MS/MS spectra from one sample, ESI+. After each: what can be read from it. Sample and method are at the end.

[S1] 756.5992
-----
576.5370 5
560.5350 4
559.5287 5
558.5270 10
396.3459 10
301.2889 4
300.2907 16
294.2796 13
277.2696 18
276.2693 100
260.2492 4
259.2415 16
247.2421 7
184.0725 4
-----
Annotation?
Ion C43H82NO9+, likely [M+H]+ of C43H81NO9; structure open. Likely class: Sphingolipids. (p = 0.99). Eluted at 9.3 min.
Peak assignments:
- m/z 576.5370 C37H70NO3+
- m/z 558.5270 C37H68NO2+
- m/z 396.3459 C24H46NO3+
- m/z 300.2907 C18H38NO2+
- m/z 294.2796 C19H36NO+
- m/z 276.2693 C19H34N+
- m/z 259.2415 C19H31+
- m/z 247.2421 C18H31+

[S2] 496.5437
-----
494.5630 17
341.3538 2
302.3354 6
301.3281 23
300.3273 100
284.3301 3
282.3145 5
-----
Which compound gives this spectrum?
The ion is C33H70NO+. (p = 1.00). Eluted at 11.6 min.
Peak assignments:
- m/z 300.3273 C19H42NO+
- m/z 282.3145 C19H40N+

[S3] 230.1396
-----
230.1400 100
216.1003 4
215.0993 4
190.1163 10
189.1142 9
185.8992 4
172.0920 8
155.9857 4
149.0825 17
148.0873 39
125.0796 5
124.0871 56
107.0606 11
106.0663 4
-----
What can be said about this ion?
The ion is C12H16N5+. Likely class: Diazines. (p = 1.00). Eluted at 12.3 min.
Peak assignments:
- m/z 230.1400 C12H16N5+ (precursor)
- m/z 189.1142 C10H13N4+
- m/z 149.0825 C7H9N4+
- m/z 148.0873 C8H10N3+
- m/z 124.0871 C6H10N3+
- m/z 107.0606 C6H7N2+

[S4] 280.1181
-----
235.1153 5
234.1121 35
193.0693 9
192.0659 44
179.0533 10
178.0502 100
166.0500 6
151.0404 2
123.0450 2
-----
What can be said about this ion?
Ion C14H18NO5+, likely [M+H]+ of C14H17NO5; structure open. Likely class: Carboxylic acids and derivatives. (p = 1.00). Eluted at 3.5 min.
Peak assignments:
- m/z 234.1121 C13H16NO3+
- m/z 192.0659 C10H10NO3+
- m/z 178.0502 C9H8NO3+
- m/z 166.0500 C8H8NO3+
Structure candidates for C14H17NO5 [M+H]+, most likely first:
- CC(C)CC(C(=O)O)N1Cc2c(O)cc(O)cc2C1=O (in silico): 0.22
- other: 0.78

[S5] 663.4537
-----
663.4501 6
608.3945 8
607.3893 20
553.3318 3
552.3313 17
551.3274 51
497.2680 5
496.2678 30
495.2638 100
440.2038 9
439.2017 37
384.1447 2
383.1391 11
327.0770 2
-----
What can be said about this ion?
[M+H]+ of Tris(2,4-di-tert-butylphenyl)phosphate (C42H63O4P); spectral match. CC(C)(C)c1ccc(OP(=O)(Oc2ccc(C(C)(C)C)cc2C(C)(C)C)Oc2ccc(C(C)(C)C)cc2C(C)(C)C)c(C(C)(C)C)c1. Belongs to Organic phosphoric acids and derivatives. Eluted at 10.2 min.
Peak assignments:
- m/z 663.4501 C42H64O4P+ (precursor)
- m/z 607.3893 C38H56O4P+
- m/z 551.3274 C34H48O4P+
- m/z 439.2017 C26H32O4P+
- m/z 327.0770 C18H16O4P+

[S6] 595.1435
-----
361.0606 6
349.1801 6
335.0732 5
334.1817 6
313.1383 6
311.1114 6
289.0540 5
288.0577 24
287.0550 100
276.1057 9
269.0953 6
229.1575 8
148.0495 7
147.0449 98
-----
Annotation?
The ion is C30H27O13+. Likely class: Flavonoids. (p = 1.00). Eluted at 4.0 min.
Peak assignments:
- m/z 311.1114 C15H19O7+
- m/z 287.0550 C15H11O6+
- m/z 269.0953 C20H13O+
- m/z 147.0449 C9H7O2+
Structure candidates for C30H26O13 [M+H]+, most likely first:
- Tiliroside, O=C(C=Cc1ccc(O)cc1)OCC1OC(Oc2c(-c3ccc(O)cc3)oc3cc(O)cc(O)c3c2=O)C(O)C(O)C1O: 0.07
- 7-O-(4-Hydroxycinnamoyl) astragalin, O=C(C=Cc1ccc(O)cc1)Oc1cc(O)c2c(=O)c(OC3OC(CO)C(O)C(O)C3O)c(-c3ccc(O)cc3)oc2c1: 0.03
- other: 0.90

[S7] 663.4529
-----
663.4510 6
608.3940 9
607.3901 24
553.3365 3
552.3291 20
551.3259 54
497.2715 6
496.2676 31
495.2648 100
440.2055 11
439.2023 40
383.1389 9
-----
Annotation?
C42H63O4P, seen as [M+H]+. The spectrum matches Tris(2,4-di-tert-butylphenyl)phosphate, CC(C)(C)c1ccc(OP(=O)(Oc2ccc(C(C)(C)C)cc2C(C)(C)C)Oc2ccc(C(C)(C)C)cc2C(C)(C)C)c(C(C)(C)C)c1 (MSI level 2). (Organic acids and derivatives > Organic phosphoric acids and derivatives). Eluted at 10.2 min.
Peak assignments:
- m/z 663.4510 C42H64O4P+ (precursor)
- m/z 607.3901 C38H56O4P+
- m/z 495.2648 C30H40O4P+
- m/z 439.2023 C26H32O4P+

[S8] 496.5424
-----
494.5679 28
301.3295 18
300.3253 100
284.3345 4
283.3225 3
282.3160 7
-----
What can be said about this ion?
The ion is C33H70NO+. (p = 1.00). Eluted at 11.1 min.
Peak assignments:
- m/z 300.3253 C19H42NO+
- m/z 282.3160 C19H40N+

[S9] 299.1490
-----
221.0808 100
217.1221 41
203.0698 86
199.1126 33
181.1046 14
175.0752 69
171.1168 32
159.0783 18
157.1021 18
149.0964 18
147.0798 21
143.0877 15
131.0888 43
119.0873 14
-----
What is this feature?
Putatively Hydroheptilidic-acid (C15H22O6, [M+H]+): CC(C)C1CCC2(O)COC(=O)C2C1C=C(CO)C(=O)O. Compound class: Prenol lipids. Eluted at 3.2 min.
Peak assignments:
- m/z 221.0808 C12H13O4+
- m/z 217.1221 C14H17O2+
- m/z 203.0698 C12H11O3+
- m/z 199.1126 C14H15O+
- m/z 171.1168 C13H15+
- m/z 157.1021 C12H13+
- m/z 149.0964 C10H13O+
- m/z 147.0798 C10H11O+

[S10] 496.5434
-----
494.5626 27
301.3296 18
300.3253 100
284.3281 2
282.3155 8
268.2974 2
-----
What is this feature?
The ion is C33H70NO+. (p = 1.00). Eluted at 11.1 min.
Peak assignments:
- m/z 300.3253 C19H42NO+
- m/z 282.3155 C19H40N+

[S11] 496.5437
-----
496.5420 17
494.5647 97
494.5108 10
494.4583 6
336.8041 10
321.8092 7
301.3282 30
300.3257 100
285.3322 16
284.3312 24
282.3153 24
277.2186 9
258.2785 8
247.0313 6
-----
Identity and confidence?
The ion is C33H70NO+. (p = 1.00). Eluted at 10.7 min.
Peak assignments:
- m/z 496.5420 C33H70NO+ (precursor)
- m/z 300.3257 C19H42NO+
- m/z 284.3312 C19H42N+
- m/z 282.3153 C19H40N+
- m/z 258.2785 C16H36NO+

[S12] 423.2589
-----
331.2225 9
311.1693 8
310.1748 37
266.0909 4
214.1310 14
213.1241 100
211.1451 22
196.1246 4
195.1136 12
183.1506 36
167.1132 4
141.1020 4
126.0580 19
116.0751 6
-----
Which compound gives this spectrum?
Ion C21H35N4O5+, likely [M+H]+ of C21H34N4O5; structure open. Likely class: Polypeptides. (p = 0.95). Eluted at 2.2 min.
Peak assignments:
- m/z 331.2225 C16H31N2O5+
- m/z 213.1241 C10H17N2O3+
- m/z 211.1451 C11H19N2O2+
- m/z 195.1136 C10H15N2O2+
- m/z 183.1506 C10H19N2O+
- m/z 167.1132 C4H15N4O3+
- m/z 141.1020 C7H13N2O+
Structure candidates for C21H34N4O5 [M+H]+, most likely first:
- CC(C)CC(N)C(=O)N1CCCC1C(=O)N1CCCC1C(=O)N1CCCC1C(=O)O (in silico): 0.12
- CCC(C)C(N)C(=O)N1CCCC1C(=O)N1CCCC1C(=O)N1CCCC1C(=O)O (in silico): 0.09
- other: 0.79

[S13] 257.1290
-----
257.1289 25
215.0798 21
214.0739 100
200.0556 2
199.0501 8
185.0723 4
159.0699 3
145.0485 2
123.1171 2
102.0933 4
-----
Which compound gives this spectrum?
The ion is C15H17N2O2+. (p = 1.00). Eluted at 3.0 min.
Peak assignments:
- m/z 257.1289 C15H17N2O2+ (precursor)
- m/z 214.0739 C12H10N2O2+•
- m/z 199.0501 C11H7N2O2+

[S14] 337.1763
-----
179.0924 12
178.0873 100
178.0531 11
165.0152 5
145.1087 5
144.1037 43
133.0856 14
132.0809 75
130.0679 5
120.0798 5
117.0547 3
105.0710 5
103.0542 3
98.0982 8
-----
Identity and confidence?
Ion C17H25N2O5+, likely [M+H]+ of C17H24N2O5; structure open. Likely class: Carboxylic acids and derivatives. (p = 0.98). Eluted at 2.8 min.
Peak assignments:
- m/z 178.0873 C10H12NO2+
- m/z 132.0809 C9H10N+
- m/z 105.0710 C8H9+
Structure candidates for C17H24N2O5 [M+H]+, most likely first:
- CC(C)CC(NC(=O)C(Cc1ccccc1)NCC(=O)O)C(=O)O: 0.49
- CC(C)CC(NC(=O)CNC(Cc1ccccc1)C(=O)O)C(=O)O (in silico): 0.05
- other: 0.46

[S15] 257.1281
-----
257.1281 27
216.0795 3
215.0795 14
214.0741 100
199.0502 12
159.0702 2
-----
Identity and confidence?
The ion is C15H17N2O2+. (p = 1.00). Eluted at 3.0 min.
Peak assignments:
- m/z 257.1281 C15H17N2O2+ (precursor)
- m/z 214.0741 C12H10N2O2+•
- m/z 199.0502 C11H7N2O2+

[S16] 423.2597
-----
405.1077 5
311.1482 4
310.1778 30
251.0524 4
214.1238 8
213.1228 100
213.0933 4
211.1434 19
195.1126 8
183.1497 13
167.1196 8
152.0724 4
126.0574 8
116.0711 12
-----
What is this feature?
Ion C21H35N4O5+, likely [M+H]+ of C21H34N4O5; structure open. Likely class: Polypeptides. (p = 0.95). Eluted at 2.2 min.
Peak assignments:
- m/z 310.1778 C15H24N3O4+
- m/z 213.1228 C10H17N2O3+
- m/z 211.1434 C11H19N2O2+
- m/z 195.1126 C10H15N2O2+
- m/z 183.1497 C10H19N2O+
- m/z 116.0711 C5H10NO2+
Structure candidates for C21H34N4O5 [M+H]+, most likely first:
- CC(C)CC(N)C(=O)N1CCCC1C(=O)N1CCCC1C(=O)N1CCCC1C(=O)O (in silico): 0.12
- CCC(C)C(N)C(=O)N1CCCC1C(=O)N1CCCC1C(=O)N1CCCC1C(=O)O (in silico): 0.09
- other: 0.79

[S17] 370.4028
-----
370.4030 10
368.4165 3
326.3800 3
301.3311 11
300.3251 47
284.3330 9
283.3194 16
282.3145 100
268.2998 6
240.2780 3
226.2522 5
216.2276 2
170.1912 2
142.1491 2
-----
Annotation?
The ion is C24H52NO+. Likely class: Organonitrogen compounds. (p = 0.99). Eluted at 11.3 min.
Peak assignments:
- m/z 370.4030 C24H52NO+ (precursor)
- m/z 300.3251 C19H42NO+
- m/z 284.3330 C19H42N+
- m/z 282.3145 C19H40N+
- m/z 268.2998 C18H38N+
- m/z 226.2522 C15H32N+

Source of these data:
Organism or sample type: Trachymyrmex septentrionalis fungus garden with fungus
Acquired on: maXis
Study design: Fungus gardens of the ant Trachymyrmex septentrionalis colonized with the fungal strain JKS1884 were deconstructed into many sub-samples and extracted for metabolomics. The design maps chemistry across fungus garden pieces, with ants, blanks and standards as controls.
Sample: method: C18 reverse phase, ESI positive, maXis Q-TOF; material: fungus garden; extract: dichloromethane-methanol 2:1; strain: JKS1884
Project: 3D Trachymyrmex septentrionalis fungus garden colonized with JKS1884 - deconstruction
